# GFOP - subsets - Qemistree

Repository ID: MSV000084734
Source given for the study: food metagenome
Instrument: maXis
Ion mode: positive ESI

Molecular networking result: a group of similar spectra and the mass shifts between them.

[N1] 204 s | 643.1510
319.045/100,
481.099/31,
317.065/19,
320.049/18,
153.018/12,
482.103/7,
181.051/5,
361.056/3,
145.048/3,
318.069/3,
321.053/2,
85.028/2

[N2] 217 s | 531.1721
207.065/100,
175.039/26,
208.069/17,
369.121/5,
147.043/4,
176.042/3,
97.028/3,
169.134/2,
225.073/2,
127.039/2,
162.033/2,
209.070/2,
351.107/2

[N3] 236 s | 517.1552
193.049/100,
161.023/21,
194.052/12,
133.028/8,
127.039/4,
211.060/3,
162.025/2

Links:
N2 - N3: 14.017 (+CH2)
N1 - N3: 125.996 (+C5H2O4)

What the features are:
N2: Main product ions: 207.065 C11H11O4+, 175.039 C10H7O3+. [M+H-H2O]+, C23H32O15, COc1cc(C=CC(=O)OC2C(O)C(CO)OC2(CO)OC2OC(CO)C(O)C(O)C2O)cc(OC)c1O, Sibiricose A6 [level 2] A positional isomer or stereoisomer could give the same spectrum.
N3: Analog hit: Sibiricose A6 | COc1cc(C=CC(=O)OC2C(O)C(CO)OC2(CO)OC2OC(CO)C(O)C(O)C2O)cc(OC)c1O | [M+H-H2O]+ | delta -14.0157 | -CH2. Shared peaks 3, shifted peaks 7. That gives C22H29O14+.
N1: Myricetin 3,3'-digalactoside, O=c1c(OC2OC(CO)C(O)C(O)C2O)c(-c2cc(O)c(O)c(OC3OC(CO)C(O)C(O)C3O)c2)oc2cc(O)cc(O)c12 or a close isomer (C27H30O18, [M+H]+).
